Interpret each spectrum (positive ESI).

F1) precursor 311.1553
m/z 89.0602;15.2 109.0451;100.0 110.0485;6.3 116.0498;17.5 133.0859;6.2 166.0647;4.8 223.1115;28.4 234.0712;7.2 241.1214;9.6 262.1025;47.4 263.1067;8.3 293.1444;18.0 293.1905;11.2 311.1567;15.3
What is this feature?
[M+H]+ of C19H19FN2O: N-desmethyl-citalopram, CNCCCC1(c2ccc(F)cc2)OCc2cc(C#N)ccc21, or an isomer much like it. Likely class: Benzene and substituted derivatives. Retention time: 390 s.
Ranked candidates for C19H19FN2O [M+H]+: N-desmethyl-citalopram, CNCCCC1(c2ccc(F)cc2)OCc2cc(C#N)ccc21, p=0.25; [C-]#[N+]c1ccc2c(c1)COC2(CCCNC)c1ccc(F)cc1, p=0.06; not listed, p=0.69
Fragment ions: m/z 109.0451 C7H6F+; m/z 166.0647 C12H8N+ loss of C7H12FNO; m/z 223.1115 C16H15O+ loss of C3H5FN2; m/z 234.0712 C16H9FN+ loss of C3H11NO; m/z 262.1025 C18H13FN+ loss of CH7NO; m/z 293.1444 C19H18FN2+ loss of H2O; m/z 311.1567 precursor

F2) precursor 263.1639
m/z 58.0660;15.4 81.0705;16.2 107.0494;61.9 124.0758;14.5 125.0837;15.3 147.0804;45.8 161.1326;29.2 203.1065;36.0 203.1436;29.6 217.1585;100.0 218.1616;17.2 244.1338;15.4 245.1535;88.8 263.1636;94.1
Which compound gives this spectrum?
Composition C16H23O3+; not identified further. Possibly formed in the source. Retention time: 395 s.
Fragment ions: m/z 81.0705 C6H9+ loss of C10H14O3; m/z 107.0494 C7H7O+ loss of C9H16O2; m/z 147.0804 C10H11O+ loss of C6H12O2; m/z 161.1326 C12H17+ loss of C4H6O3; m/z 203.1065 C13H15O2+ loss of C3H8O; m/z 203.1436 C14H19O+ loss of C2H4O2; m/z 217.1585 C15H21O+ loss of CH2O2; m/z 245.1535 C16H21O2+ loss of H2O; m/z 263.1636 precursor

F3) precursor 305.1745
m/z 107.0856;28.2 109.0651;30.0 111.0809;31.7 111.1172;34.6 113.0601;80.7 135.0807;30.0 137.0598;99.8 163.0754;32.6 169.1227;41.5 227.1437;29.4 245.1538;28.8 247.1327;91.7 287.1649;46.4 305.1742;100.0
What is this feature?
Composition C18H25O4+; not identified further. Retention time: 400 s.
Fragment ions: m/z 107.0856 C8H11+ loss of C10H14O4; m/z 109.0651 C7H9O+ loss of C11H16O3; m/z 111.0809 C7H11O+ loss of C11H14O3; m/z 111.1172 C8H15+ loss of C10H10O4; m/z 113.0601 C6H9O2+ loss of C12H16O2; m/z 135.0807 C9H11O+ loss of C9H14O3; m/z 137.0598 C8H9O2+ loss of C10H16O2; m/z 163.0754 C10H11O2+ loss of C8H14O2; m/z 169.1227 C10H17O2+ loss of C8H8O2; m/z 227.1437 C16H19O+ loss of C2H6O3; m/z 245.1538 C16H21O2+ loss of C2H4O2; m/z 247.1327 C15H19O3+ loss of C3H6O; m/z 287.1649 C18H23O3+ loss of H2O; m/z 305.1742 precursor

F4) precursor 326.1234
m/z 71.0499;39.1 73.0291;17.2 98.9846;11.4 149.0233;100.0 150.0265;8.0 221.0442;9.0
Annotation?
Ion C15H20NO7+, likely [M+NH4]+ of C15H16O7; structure open. Retention time: 396 s.
Fragment ions: m/z 71.0499 C4H7O+; m/z 73.0291 C3H5O2+; m/z 149.0233 C8H5O3+ loss of C7H15NO4; m/z 221.0442 C11H9O5+ loss of C4H11NO2

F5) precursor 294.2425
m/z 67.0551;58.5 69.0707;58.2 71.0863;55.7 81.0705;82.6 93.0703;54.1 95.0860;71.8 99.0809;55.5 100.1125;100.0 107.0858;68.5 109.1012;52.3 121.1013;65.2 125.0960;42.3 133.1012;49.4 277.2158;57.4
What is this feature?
Composition C18H32NO2+; not identified further. Retention time: 434 s.
Fragment ions: m/z 67.0551 C5H7+; m/z 69.0707 C5H9+; m/z 71.0863 C5H11+; m/z 81.0705 C6H9+; m/z 93.0703 C7H9+; m/z 95.0860 C7H11+ loss of C11H21NO2; m/z 99.0809 C6H11O+ loss of C12H21NO; m/z 107.0858 C8H11+ loss of C10H21NO2; m/z 109.1012 C8H13+ loss of C10H19NO2; m/z 121.1013 C9H13+ loss of C9H19NO2; m/z 125.0960 C8H13O+ loss of C10H19NO; m/z 133.1012 C10H13+ loss of C8H19NO2; m/z 277.2158 C18H29O2+ loss of NH3

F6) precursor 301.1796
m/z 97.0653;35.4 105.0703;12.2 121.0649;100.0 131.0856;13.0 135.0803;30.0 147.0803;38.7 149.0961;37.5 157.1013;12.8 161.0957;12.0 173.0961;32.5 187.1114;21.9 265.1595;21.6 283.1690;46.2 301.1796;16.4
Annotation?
Composition C19H25O3+; not identified further. Likely class: Steroids and steroid derivatives. Retention time: 437 s.
Fragment ions: m/z 97.0653 C6H9O+; m/z 105.0703 C8H9+ loss of C11H16O3; m/z 121.0649 C8H9O+ loss of C11H16O2; m/z 131.0856 C10H11+ loss of C9H14O3; m/z 135.0803 C9H11O+ loss of C10H14O2; m/z 147.0803 C10H11O+ loss of C9H14O2; m/z 149.0961 C10H13O+ loss of C9H12O2; m/z 157.1013 C12H13+ loss of C7H12O3; m/z 161.0957 C11H13O+ loss of C8H12O2; m/z 173.0961 C12H13O+ loss of C7H12O2; m/z 187.1114 C13H15O+ loss of C6H10O2; m/z 265.1595 C19H21O+ loss of 2 H2O; m/z 283.1690 C19H23O2+ loss of H2O; m/z 301.1796 precursor

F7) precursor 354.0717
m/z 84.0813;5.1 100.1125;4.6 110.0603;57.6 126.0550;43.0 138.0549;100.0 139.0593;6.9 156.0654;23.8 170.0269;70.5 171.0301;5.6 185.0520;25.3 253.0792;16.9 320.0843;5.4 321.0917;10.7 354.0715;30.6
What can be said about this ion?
Level 3: C15H13F2N3O3S | [M+H]+ | 4'-O-Demethyl pantoprazole sulfide or isomer | COc1c(CSc2nc3ccc(OC(F)F)cc3[nH]2)[nH]ccc1=O. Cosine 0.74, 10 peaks. Retention time: 394 s.
Fragment ions: m/z 126.0550 C6H8NO2+; m/z 138.0549 C7H8NO2+; m/z 170.0269 C7H8NO2S+ loss of C8H6F2N2O; m/z 320.0843 C15H12F2N3O3+ loss of H2S; m/z 321.0917 C15H13F2N3O3+•; m/z 354.0715 precursor

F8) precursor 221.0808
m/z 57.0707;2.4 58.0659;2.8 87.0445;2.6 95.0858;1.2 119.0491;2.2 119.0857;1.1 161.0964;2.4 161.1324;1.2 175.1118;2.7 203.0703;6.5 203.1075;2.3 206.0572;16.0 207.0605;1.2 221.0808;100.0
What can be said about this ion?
Ion C12H13O4+, likely [M+H]+ of C12H12O4; structure open. Retention time: 433 s.
Fragment ions: m/z 57.0707 C4H9+ loss of C8H4O4; m/z 87.0445 C4H7O2+ loss of C8H6O2; m/z 119.0491 C8H7O+ loss of C4H6O3; m/z 119.0857 C9H11+ loss of C3H2O4; m/z 203.0703 C12H11O3+ loss of H2O; m/z 206.0572 C11H10O4+•; m/z 221.0808 precursor

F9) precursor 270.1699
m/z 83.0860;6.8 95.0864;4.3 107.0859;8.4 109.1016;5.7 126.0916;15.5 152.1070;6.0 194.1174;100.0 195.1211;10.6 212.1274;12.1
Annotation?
Composition C14H24NO4+; not identified further. Retention time: 426 s.
Fragment ions: m/z 83.0860 C6H11+ loss of C8H13NO4; m/z 95.0864 C7H11+ loss of C7H13NO4; m/z 107.0859 C8H11+ loss of C6H13NO4; m/z 109.1016 C8H13+ loss of C6H11NO4; m/z 126.0916 C7H12NO+ loss of C7H12O3; m/z 152.1070 C9H14NO+ loss of C5H10O3; m/z 194.1174 C11H16NO2+ loss of C3H8O2; m/z 212.1274 C11H18NO3+ loss of C3H6O

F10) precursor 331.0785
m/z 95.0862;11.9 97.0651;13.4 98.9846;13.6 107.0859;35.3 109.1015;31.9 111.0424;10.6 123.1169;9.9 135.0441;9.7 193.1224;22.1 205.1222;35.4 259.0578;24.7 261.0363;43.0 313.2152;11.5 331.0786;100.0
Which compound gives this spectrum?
Ion C15H16NaO7+, likely [M+Na]+ of C15H16O7; structure open. This ion alone may not settle the call. Retention time: 396 s.
Fragment ions: m/z 95.0862 C7H11+; m/z 97.0651 C6H9O+; m/z 107.0859 C8H11+; m/z 109.1015 C8H13+; m/z 111.0424 C4H8NaO2+; m/z 135.0441 C8H7O2+ loss of C7H9NaO5; m/z 259.0578 C12H12NaO5+ loss of C3H4O2; m/z 261.0363 C11H10NaO6+ loss of C4H6O; m/z 331.0786 precursor

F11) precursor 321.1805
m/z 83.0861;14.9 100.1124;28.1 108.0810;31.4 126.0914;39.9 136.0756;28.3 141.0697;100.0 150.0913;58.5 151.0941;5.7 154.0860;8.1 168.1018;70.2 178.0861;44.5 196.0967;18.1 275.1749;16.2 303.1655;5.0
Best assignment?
Ion C17H25N2O4+, likely [M+H]+ of C17H24N2O4; structure open. Retention time: 389 s.
Fragment ions: m/z 83.0861 C6H11+; m/z 100.1124 C6H14N+; m/z 108.0810 C7H10N+; m/z 126.0914 C7H12NO+ loss of C10H13NO3; m/z 136.0756 C8H10NO+ loss of C9H15NO3; m/z 141.0697 C11H9+ loss of C6H16N2O4; m/z 150.0913 C9H12NO+ loss of C8H13NO3; m/z 154.0860 C8H12NO2+ loss of C9H13NO2; m/z 168.1018 C9H14NO2+ loss of C8H11NO2; m/z 178.0861 C10H12NO2+ loss of C7H13NO2; m/z 196.0967 C10H14NO3+ loss of C7H11NO; m/z 275.1749 C16H23N2O2+ loss of CH2O2

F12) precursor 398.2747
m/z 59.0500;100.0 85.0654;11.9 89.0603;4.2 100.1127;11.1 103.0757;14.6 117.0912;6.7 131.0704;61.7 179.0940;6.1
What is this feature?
Ion C18H40NO8+, likely [M+NH4]+ of C18H36O8; structure open. Likely class: Organooxygen compounds. Retention time: 433 s.
Ranked candidates for C18H36O8 [M+NH4]+: CC(O)COC(C)COC(C)COC(C)COC(C)COC(C)C(=O)O (in silico), p=0.20; CC(O)COC(C)COC(C)COC(C)C(=O)OC(C)COC(C)CO, p=0.03; not listed, p=0.77
Fragment ions: m/z 59.0500 C3H7O+; m/z 85.0654 C5H9O+; m/z 89.0603 C4H9O2+; m/z 103.0757 C5H11O2+; m/z 117.0912 C6H13O2+; m/z 131.0704 C6H11O3+

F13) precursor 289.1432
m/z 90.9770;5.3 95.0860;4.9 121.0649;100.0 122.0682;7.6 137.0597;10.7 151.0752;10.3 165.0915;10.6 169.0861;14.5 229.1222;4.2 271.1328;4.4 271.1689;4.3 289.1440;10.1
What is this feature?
Ion C17H21O4+, likely [M+H]+ of C17H20O4; structure open. Retention time: 414 s.
Fragment ions: m/z 95.0860 C7H11+ loss of C10H10O4; m/z 121.0649 C8H9O+ loss of C9H12O3; m/z 137.0597 C8H9O2+ loss of C9H12O2; m/z 151.0752 C9H11O2+ loss of C8H10O2; m/z 165.0915 C10H13O2+ loss of C7H8O2; m/z 169.0861 C9H13O3+ loss of C8H8O; m/z 229.1222 C15H17O2+ loss of C2H4O2; m/z 271.1328 C17H19O3+ loss of H2O; m/z 289.1440 precursor

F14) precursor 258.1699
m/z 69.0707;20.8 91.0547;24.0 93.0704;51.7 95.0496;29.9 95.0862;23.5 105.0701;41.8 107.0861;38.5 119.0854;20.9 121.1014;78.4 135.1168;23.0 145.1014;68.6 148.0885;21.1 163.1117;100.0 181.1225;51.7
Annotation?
Ion C13H24NO4+, likely [M+NH4]+ of C13H20O4; structure open. Retention time: 404 s.
Fragment ions: m/z 69.0707 C5H9+ loss of C8H15NO4; m/z 91.0547 C7H7+ loss of C6H17NO4; m/z 93.0704 C7H9+ loss of C6H15NO4; m/z 95.0496 C6H7O+ loss of C7H17NO3; m/z 95.0862 C7H11+ loss of C6H13NO4; m/z 105.0701 C8H9+ loss of C5H15NO4; m/z 107.0861 C8H11+ loss of C5H13NO4; m/z 119.0854 C9H11+ loss of C4H13NO4; m/z 121.1014 C9H13+ loss of C4H11NO4; m/z 135.1168 C10H15+ loss of C3H9NO4; m/z 145.1014 C11H13+ loss of C2H11NO4; m/z 148.0885 C10H12O+•; m/z 163.1117 C11H15O+ loss of C2H9NO3; m/z 181.1225 C11H17O2+ loss of C2H7NO2

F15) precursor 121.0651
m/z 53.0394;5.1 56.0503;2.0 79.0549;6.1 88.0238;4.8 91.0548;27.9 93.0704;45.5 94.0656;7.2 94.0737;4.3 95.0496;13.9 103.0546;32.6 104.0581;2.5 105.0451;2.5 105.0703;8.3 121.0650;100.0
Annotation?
Composition C8H9O+; not identified further. Likely class: Benzene and substituted derivatives. Retention time: 393 s.
Fragment ions: m/z 53.0394 C4H5+ loss of C4H4O; m/z 79.0549 C6H7+ loss of C2H2O; m/z 91.0548 C7H7+ loss of CH2O; m/z 93.0704 C7H9+ loss of CO; m/z 95.0496 C6H7O+ loss of C2H2; m/z 103.0546 C8H7+ loss of H2O; m/z 121.0650 precursor

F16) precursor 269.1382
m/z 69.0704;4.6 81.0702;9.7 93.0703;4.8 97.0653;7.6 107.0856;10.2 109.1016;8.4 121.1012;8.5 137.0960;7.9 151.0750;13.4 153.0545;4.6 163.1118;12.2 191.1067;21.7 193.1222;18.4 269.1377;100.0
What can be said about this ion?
Composition C14H21O5+; not identified further. Retention time: 406 s.
Fragment ions: m/z 69.0704 C5H9+; m/z 81.0702 C6H9+ loss of C8H12O5; m/z 93.0703 C7H9+ loss of C7H12O5; m/z 97.0653 C6H9O+ loss of C8H12O4; m/z 107.0856 C8H11+ loss of C6H10O5; m/z 109.1016 C8H13+ loss of C6H8O5; m/z 121.1012 C9H13+ loss of C5H8O5; m/z 137.0960 C9H13O+ loss of C5H8O4; m/z 151.0750 C9H11O2+ loss of C5H10O3; m/z 153.0545 C8H9O3+ loss of C6H12O2; m/z 163.1118 C11H15O+ loss of C3H6O4; m/z 191.1067 C12H15O2+ loss of C2H6O3; m/z 193.1222 C12H17O2+ loss of C2H4O3; m/z 269.1377 precursor

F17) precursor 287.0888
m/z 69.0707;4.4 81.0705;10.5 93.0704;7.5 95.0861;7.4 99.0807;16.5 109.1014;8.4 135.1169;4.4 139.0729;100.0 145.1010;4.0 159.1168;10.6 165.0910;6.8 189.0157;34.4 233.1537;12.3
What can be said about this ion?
Ion C14H16NaO5+, likely [M+Na]+ of C14H16O5; structure open. Retention time: 429 s.
Ranked candidates for C14H16O5 [M+Na]+: 2-(5-oxohexoxycarbonyl)benzoic acid, CC(=O)CCCCOC(=O)c1ccccc1C(=O)O, p=0.14; 2-[4-(oxiran-2-yl)butoxycarbonyl]benzoic acid, O=C(O)c1ccccc1C(=O)OCCCCC1CO1, p=0.06; not listed, p=0.80
Fragment ions: m/z 69.0707 C5H9+; m/z 81.0705 C6H9+; m/z 93.0704 C7H9+ loss of C7H7NaO5; m/z 95.0861 C7H11+ loss of C7H5NaO5; m/z 99.0807 C6H11O+ loss of C8H5NaO4; m/z 109.1014 C8H13+ loss of C6H3NaO5; m/z 135.1169 C10H15+ loss of C4HNaO5; m/z 139.0729 C6H12NaO2+ loss of C8H4O3; m/z 145.1010 C11H13+ loss of C3H3NaO5; m/z 159.1168 C12H15+ loss of C2HNaO5; m/z 165.0910 C10H13O2+ loss of C4H3NaO3; m/z 189.0157 C8H6NaO4+ loss of C6H10O

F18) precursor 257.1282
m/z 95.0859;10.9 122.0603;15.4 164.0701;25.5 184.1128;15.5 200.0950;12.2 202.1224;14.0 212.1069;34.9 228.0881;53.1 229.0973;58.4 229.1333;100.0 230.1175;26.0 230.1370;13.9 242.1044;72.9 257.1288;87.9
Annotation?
Composition C15H17N2O2+; not identified further. Retention time: 419 s.
Fragment ions: m/z 95.0859 C7H11+ loss of C8H6N2O2; m/z 122.0603 C7H8NO+ loss of C8H9NO; m/z 164.0701 C9H10NO2+ loss of C6H7N; m/z 184.1128 C13H14N+ loss of C2H3NO2; m/z 200.0950 C12H12N2O+•; m/z 202.1224 C13H16NO+ loss of C2HNO; m/z 212.1069 C14H14NO+ loss of CH3NO; m/z 229.0973 C13H13N2O2+ loss of C2H4; m/z 229.1333 C14H17N2O+ loss of CO; m/z 230.1175 C14H16NO2+ loss of HCN; m/z 242.1044 C14H14N2O2+•; m/z 257.1288 precursor

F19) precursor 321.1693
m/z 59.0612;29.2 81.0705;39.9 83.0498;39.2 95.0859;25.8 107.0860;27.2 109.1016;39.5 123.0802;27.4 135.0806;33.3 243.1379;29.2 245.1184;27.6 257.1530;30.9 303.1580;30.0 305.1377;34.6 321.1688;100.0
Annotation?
Composition C18H25O5+; not identified further. Retention time: 416 s.
Fragment ions: m/z 81.0705 C6H9+; m/z 83.0498 C5H7O+; m/z 95.0859 C7H11+; m/z 107.0860 C8H11+; m/z 109.1016 C8H13+; m/z 123.0802 C8H11O+ loss of C10H14O4; m/z 135.0806 C9H11O+ loss of C9H14O4; m/z 243.1379 C16H19O2+ loss of C2H6O3; m/z 257.1530 C17H21O2+ loss of CH2O2 + H2O; m/z 305.1377 C17H21O5+ loss of CH4; m/z 321.1688 precursor

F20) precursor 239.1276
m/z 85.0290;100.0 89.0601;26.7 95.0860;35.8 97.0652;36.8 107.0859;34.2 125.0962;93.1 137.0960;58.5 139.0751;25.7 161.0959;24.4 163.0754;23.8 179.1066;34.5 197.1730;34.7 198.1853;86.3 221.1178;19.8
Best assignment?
Ion C13H19O4+, likely [M+H]+ of C13H18O4; structure open. Retention time: 414 s.
Fragment ions: m/z 85.0290 C4H5O2+ loss of C9H14O2; m/z 89.0601 C4H9O2+ loss of C9H10O2; m/z 95.0860 C7H11+ loss of C6H8O4; m/z 97.0652 C6H9O+ loss of C7H10O3; m/z 107.0859 C8H11+ loss of C5H8O4; m/z 125.0962 C8H13O+ loss of C5H6O3; m/z 137.0960 C9H13O+ loss of C4H6O3; m/z 139.0751 C8H11O2+ loss of C5H8O2; m/z 161.0959 C11H13O+ loss of C2H6O3; m/z 163.0754 C10H11O2+ loss of C3H8O2; m/z 179.1066 C11H15O2+ loss of C2H4O2; m/z 221.1178 C13H17O3+ loss of H2O

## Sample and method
Source given for the study: Water
Method: in-house method, reversed-phase LC-HRMS
Material: river water passive sampler extract
